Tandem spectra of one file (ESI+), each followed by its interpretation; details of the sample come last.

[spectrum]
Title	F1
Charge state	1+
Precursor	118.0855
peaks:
82.0646: 1
83.0486: 2 "C5H7O+ loss of H2O + NH3"
100.0750: 17 "C5H10NO+ loss of H2O"
101.0592: 33 "C5H9O2+ loss of NH3"
102.0623: 1
118.0855: 100 "C5H12NO2+ precursor"
ID: The ion is C5H12NO2+. Confidence 1.00. Observed at 0.3 min.

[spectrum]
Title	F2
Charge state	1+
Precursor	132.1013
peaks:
86.0958: 20 "C5H12N+ loss of CH2O2"
105.0676: 1
110.0683: 1
114.0564: 1
114.0918: 9 "C6H12NO+ loss of H2O"
115.0861: 3
132.1011: 100 "C6H14NO2+ precursor"
ID: Ion C6H14NO2+, likely [M+H]+ of C6H13NO2; structure open. Confidence 0.93. Observed at 0.3 min.

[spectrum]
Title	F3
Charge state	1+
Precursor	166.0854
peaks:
120.0418: 2
120.0804: 100 "C8H10N+ loss of CH2O2"
121.0835: 10
131.0453: 10
149.0580: 7 "C9H9O2+ loss of NH3"
155.9728: 2
166.0851: 72 "C9H12NO2+ precursor"
ID: Putatively Phenylalanine (C9H11NO2, [M+H]+): NC(Cc1ccccc1)C(=O)O. (Carboxylic acids and derivatives). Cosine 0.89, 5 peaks. Observed at 1.2 min.

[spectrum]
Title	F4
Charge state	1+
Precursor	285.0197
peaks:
92.0488: 9 "C6H6N+"
108.0439: 12 "C6H6NO+"
130.0173: 3
156.0103: 96 "C6H6NO2S+"
157.0132: 6
285.0194: 100 "C10H10ClN4O2S+ precursor"
ID: C10H9ClN4O2S, seen as [M+H]+. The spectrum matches Sulfachloropyridazine, Nc1ccc(S(=O)(=O)Nc2ccc(Cl)nn2)cc1 (MSI level 2). The isomer Sulfaclozine (Nc1ccc(S(=O)(=O)Nc2cncc(Cl)n2)cc1) fits about as well. (Benzene and substituted derivatives). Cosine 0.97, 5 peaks. Observed at 2.4 min.

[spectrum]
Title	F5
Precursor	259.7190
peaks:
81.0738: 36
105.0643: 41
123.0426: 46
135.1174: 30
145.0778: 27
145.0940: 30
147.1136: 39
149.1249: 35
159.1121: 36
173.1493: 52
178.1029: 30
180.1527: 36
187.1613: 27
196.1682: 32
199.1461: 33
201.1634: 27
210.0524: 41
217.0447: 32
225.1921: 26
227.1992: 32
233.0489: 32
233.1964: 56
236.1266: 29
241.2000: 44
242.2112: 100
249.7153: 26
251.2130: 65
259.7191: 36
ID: No annotation. Observed at 3.0 min.

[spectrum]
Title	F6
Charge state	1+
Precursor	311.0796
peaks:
92.0485: 2 "C6H6N+"
108.0439: 5 "C6H6NO+"
109.0679: 1
125.0599: 1
154.0590: 2
155.0652: 1
156.0113: 16 "C6H6NO2S+"
156.0758: 24 "C6H10N3O2+"
157.0122: 1
157.0806: 2
158.0060: 1
173.0567: 1
218.0207: 3 "C6H8N3O4S+ loss of C6H7N"
230.0787: 2
232.0915: 1
236.0345: 1
245.1013: 4 "C12H13N4O2+ loss of H2O2S"
273.1886: 1
291.1957: 1
309.1270: 1
309.2049: 1
311.0799: 100 "C12H15N4O4S+ precursor"
ID: Neutral formula C12H14N4O4S ([M+H]+); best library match Sulfadimethoxine, SMILES COc1cc(NS(=O)(=O)c2ccc(N)cc2)nc(OC)n1. The isomer Sulfadoxine (COc1ncnc(NS(=O)(=O)c2ccc(N)cc2)c1OC) fits about as well. Compound class: Benzenoids > Benzene and substituted derivatives. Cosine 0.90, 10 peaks. Observed at 3.2 min.

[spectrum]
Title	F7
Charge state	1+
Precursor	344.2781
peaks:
81.0692: 9 "C6H9+"
82.0625: 10
84.0789: 6
107.0496: 8 "C7H7O+"
110.0674: 10
111.9220: 7
112.0750: 10 "C6H10NO+"
126.0888: 9
133.0903: 7
140.0657: 6
149.1296: 8
163.0547: 7
165.1624: 7 "C12H21+"
166.1193: 8
171.0944: 7
182.1518: 8
193.1171: 6
200.0211: 9
201.1247: 6
211.1452: 8
232.1328: 7
242.0644: 8
273.2191: 11 "C19H29O+ loss of H9NO3"
283.2684: 7
291.2640: 7
296.9155: 7
301.1108: 9
308.2580: 100 "C19H34NO2+ loss of 2 H2O"
309.2608: 19
319.1988: 10
319.2497: 6
326.1873: 11
326.2667: 50 "C19H36NO3+ loss of H2O"
327.2619: 13
342.1346: 6
342.2475: 8
ID: The ion is C19H38NO4+. Confidence 0.99. Observed at 3.8 min.

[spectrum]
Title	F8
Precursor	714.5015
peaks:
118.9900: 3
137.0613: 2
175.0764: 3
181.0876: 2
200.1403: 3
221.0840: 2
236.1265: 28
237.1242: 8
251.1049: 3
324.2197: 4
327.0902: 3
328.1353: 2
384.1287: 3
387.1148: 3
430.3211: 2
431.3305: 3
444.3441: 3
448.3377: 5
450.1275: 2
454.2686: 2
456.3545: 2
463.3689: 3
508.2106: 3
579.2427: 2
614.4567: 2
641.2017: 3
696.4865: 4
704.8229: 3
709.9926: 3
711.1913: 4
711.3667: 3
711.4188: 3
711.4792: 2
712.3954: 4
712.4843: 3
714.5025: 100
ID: Unknown. Observed at 4.0 min.

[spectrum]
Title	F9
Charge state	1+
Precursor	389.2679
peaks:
119.0836: 5
131.0849: 4 "C10H11+"
133.1022: 6
145.1017: 6
159.1169: 8 "C12H15+"
169.0998: 7 "C13H13+"
171.1163: 5 "C13H15+"
175.1117: 6 "C12H15O+"
183.1146: 5
193.1231: 5
195.1302: 5
197.1310: 6 "C15H17+"
199.1460: 6 "C15H19+"
215.1437: 4
217.1583: 5 "C15H21O+"
225.1272: 4
225.1602: 5
227.1383: 5
229.1580: 4 "C16H21O+"
243.1363: 11 "C16H19O2+"
245.1533: 14 "C16H21O2+"
253.1573: 5
271.1654: 12
275.1766: 4
285.1821: 4
297.1822: 5
307.2397: 11 "C23H31+ loss of CH6O4"
311.2080: 4
317.2232: 8 "C24H29+ loss of H8O4"
335.2348: 36 "C24H31O+ loss of 3 H2O"
336.2383: 9
353.2467: 100 "C24H33O2+ loss of 2 H2O"
354.2494: 17
371.2558: 66 "C24H35O3+ loss of H2O"
372.2635: 16 "C24H36O3+•"
389.2672: 68 "C24H37O4+ precursor"
ID: The ion is C24H37O4+. Class: Steroids and steroid derivatives. Confidence 1.00. Observed at 4.8 min.

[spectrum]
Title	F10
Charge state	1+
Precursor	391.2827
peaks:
119.0860: 8
121.0975: 5
133.1011: 10 "C10H13+"
135.1154: 4
145.1025: 9
147.1159: 11 "C11H15+"
148.1213: 4
159.1164: 6 "C12H15+"
161.1326: 13 "C12H17+"
171.1146: 4
173.1329: 7
175.1461: 4
189.1284: 4
207.1370: 14 "C13H19O2+"
211.1488: 7
213.1629: 9 "C16H21+"
223.1667: 5
225.1602: 4
227.1793: 4
231.1732: 13 "C16H23O+"
237.1667: 4
241.1566: 4
247.1683: 5 "C16H23O2+"
253.1956: 4
259.1662: 7
261.1849: 10 "C17H25O2+"
353.2476: 10
354.2513: 4
355.2617: 100 "C24H35O2+ loss of 2 H2O"
356.2643: 18
371.2565: 36
372.2639: 13 "C24H36O3+•"
373.2726: 96 "C24H37O3+ loss of H2O"
374.2763: 21
389.2592: 4
391.2849: 11 "C24H39O4+ precursor"
ID: The ion is C24H39O4+. Class: Steroids and steroid derivatives. Confidence 1.00. Observed at 5.2 min.

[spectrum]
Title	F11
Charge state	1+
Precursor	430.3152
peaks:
85.0281: 8 "C4H5O2+"
109.0979: 2
135.1137: 1
144.1021: 2 "C7H14NO2+"
153.1261: 1 "C10H17O+"
163.1377: 1
167.1427: 1 "C11H19O+"
193.1284: 1
204.1392: 1
205.1981: 1
211.1499: 1
215.1782: 1 "C16H23+"
223.2016: 2
251.2025: 2
287.2195: 7 "C16H31O4+"
288.2232: 1
325.2368: 4 "C19H33O4+"
326.2387: 1
353.2328: 2
355.2693: 1
356.2027: 1
371.2470: 1
373.2639: 1
374.2780: 1
375.2833: 1
388.2015: 1
410.2551: 2
410.7596: 1
411.2201: 1
416.2027: 1
419.2653: 1
428.2084: 1
428.2632: 4
428.3363: 1
428.7697: 4
430.3156: 100 "C23H44NO6+ precursor"
ID: acylcarnitine; CAR 16:1;O2; C23H43NO6; [M+H]+. Observed at 5.3 min.

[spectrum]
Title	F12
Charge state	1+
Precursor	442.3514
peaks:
83.0861: 1 "C6H11+"
85.0276: 11 "C4H5O2+"
95.0848: 1 "C7H11+"
109.0996: 1 "C8H13+"
111.0793: 1 "C7H11O+"
111.1159: 2 "C8H15+"
121.1006: 1 "C9H13+"
123.1146: 1
133.1023: 1
135.1136: 1
137.1325: 2 "C10H17+"
144.1009: 4 "C7H14NO2+"
147.1142: 1
149.1316: 2 "C11H17+"
163.1490: 1
175.1458: 2
193.1212: 1 "C12H17O2+"
199.1477: 1 "C15H19+"
203.1805: 1
221.1513: 1 "C14H21O2+"
245.2274: 1
263.2335: 1
283.1985: 1
325.1366: 1
409.8272: 3
410.3344: 2
418.8347: 2
419.3347: 2
421.3430: 1
425.3501: 1
427.8383: 4
428.3450: 1
439.3570: 1
440.3207: 2
440.3596: 3
442.3529: 100 "C25H48NO5+ precursor"
ID: Level 3: CAR 18:1;O | C25H47NO5 | [M+H]+. Observed at 5.8 min.

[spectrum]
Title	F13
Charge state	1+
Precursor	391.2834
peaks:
81.0710: 8
85.0282: 10 "C4H5O2+"
91.0553: 6
107.0728: 5
121.0997: 8 "C9H13+"
131.0853: 10 "C10H11+"
143.0852: 24 "C11H11+"
147.1163: 14 "C11H15+"
162.0749: 5
165.1234: 7
171.1132: 6
173.1362: 8
177.0350: 6
196.1474: 7
199.1497: 13
203.1394: 9
209.1165: 6 "C12H17O3+"
213.1563: 6
215.1778: 6 "C16H23+"
227.1786: 7 "C17H23+"
231.1812: 7
243.2039: 6
247.1725: 12
249.0947: 6
253.1959: 14
263.1062: 6
332.1611: 8
337.2514: 32 "C24H33O+ loss of 3 H2O"
338.2507: 11
355.2627: 71 "C24H35O2+ loss of 2 H2O"
356.2653: 18
366.6572: 7
373.2737: 100 "C24H37O3+ loss of H2O"
374.2776: 17
389.2044: 6
391.2812: 31 "C24H39O4+ precursor"
ID: The ion is C24H39O4+. Confidence 1.00. Observed at 5.8 min.

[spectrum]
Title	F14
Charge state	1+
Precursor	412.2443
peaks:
119.0862: 5
133.1014: 5 "C10H13+"
142.0290: 5
149.1326: 5 "C11H17+"
155.0099: 7 "C3H8O5P+"
157.0747: 4
158.0291: 5
163.1483: 4 "C12H19+"
174.1116: 3
175.1490: 4
177.1776: 3
187.1521: 4
189.1140: 3
189.1347: 6
195.1448: 4
197.1846: 5
229.1772: 4
237.1597: 4
240.2274: 11
260.1617: 4
270.2313: 5
271.2243: 100 "C16H31O3+"
272.2257: 14
280.1910: 4
297.1517: 4
351.1925: 9 "C16H32O6P+ loss of C2H7NO"
357.2769: 9
358.3169: 4
392.2711: 5
394.1289: 5
394.2346: 31 "C18H37NO6P+ loss of H2O"
405.7264: 3
410.2531: 4
410.3324: 4
410.7336: 6
412.2418: 53 "C18H39NO7P+ precursor"
ID: Level 3: LPE 13:0 | C18H38NO7P | [M+H]+. Observed at 5.9 min.

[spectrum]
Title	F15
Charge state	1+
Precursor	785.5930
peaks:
161.1321: 2
175.1478: 3
195.1369: 3
215.1760: 2
243.2138: 2
247.1686: 3
339.2650: 5 "C24H35O+"
340.2723: 2
357.2780: 100 "C24H37O2+"
358.2802: 23
359.2874: 5
373.2702: 4
375.2880: 18 "C24H39O3+"
376.2909: 6
393.2951: 2
767.5795: 4
783.5682: 3
785.5934: 19 "C48H81O8+ precursor"
ID: The ion is C48H81O8+. Class: Steroids and steroid derivatives. Confidence 1.00. Observed at 6.4 min.
Ranked candidates for C24H40O4 [2M+H]+: ChenoDeoxyCholic acid, CC(CCC(=O)O)C1CCC2C3C(O)CC4CC(O)CCC4(C)C3CCC12C, p=0.30; Hyodeoxycholic acid, CC(CCC(=O)O)C1CCC2C3CC(O)C4CC(O)CCC4(C)C3CCC12C, p=0.06; other, p=0.64

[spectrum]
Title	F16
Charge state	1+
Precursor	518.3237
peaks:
86.0949: 3
104.1066: 15 "C5H14NO+"
105.1098: 1
124.9987: 8 "C2H6O4P+"
161.1320: 1
184.0726: 51 "C5H15NO4P+"
185.0759: 3
335.2558: 2
441.2335: 1
500.3142: 6
501.3143: 1
507.5052: 1
515.2572: 2
515.3233: 3
516.2803: 1
516.3361: 2
516.3774: 2
518.3229: 100 "C26H49NO7P+ precursor"
ID: lysophosphatidylcholine; LPC 18:3; C26H48NO7P; [M+H]+. Observed at 6.5 min.

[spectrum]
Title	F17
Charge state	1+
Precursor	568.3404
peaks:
104.1062: 16 "C5H14NO+"
109.0993: 3
124.9950: 6
135.1172: 3
142.0318: 3
142.0891: 4
148.0427: 4
161.0591: 3 "C10H9O2+"
177.0524: 4
184.0338: 4
184.0724: 42 "C5H15NO4P+"
201.1638: 5 "C15H21+"
222.0105: 3
225.0225: 3
247.1277: 3
256.0904: 3
264.9770: 3
266.0988: 4
269.1254: 3
313.2749: 7 "C22H35N+•"
330.1600: 7
339.2089: 3
339.2883: 3 "C21H39O3+"
422.2928: 3
468.2322: 4
478.2769: 3
515.2488: 5
548.3229: 3
548.8770: 3
549.2984: 3
550.3301: 3
553.2890: 3
565.3743: 4
565.4044: 7
566.2837: 3
568.3386: 100 "C30H51NO7P+ precursor"
ID: Level 3: LPC 22:6 | C30H50NO7P | [M+H]+. Double-bond position and branching are not determined. Observed at 7.0 min.

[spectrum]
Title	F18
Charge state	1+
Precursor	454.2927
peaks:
95.0851: 3
111.0792: 2
121.1000: 2
135.1162: 3
147.1163: 2
175.1473: 2
203.1800: 2
263.1964: 2
282.2780: 3
311.2577: 4
313.2729: 100 "C19H37O3+"
314.2766: 16
421.3469: 4
439.3548: 7
454.2913: 11 "C21H45NO7P+ precursor"
ID: LPE 16:0, C21H44NO7P, [M+H]+; lysophosphatidylethanolamine by its class-specific fragments. Observed at 7.0 min.

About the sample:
Sample origin: Mus musculus
Instrument: maXis
Preparation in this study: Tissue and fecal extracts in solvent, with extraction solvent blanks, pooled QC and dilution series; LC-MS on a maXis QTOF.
Treatment: Streptococcus with saline
Material: feces
Study: CalTech murine model autism study
Repository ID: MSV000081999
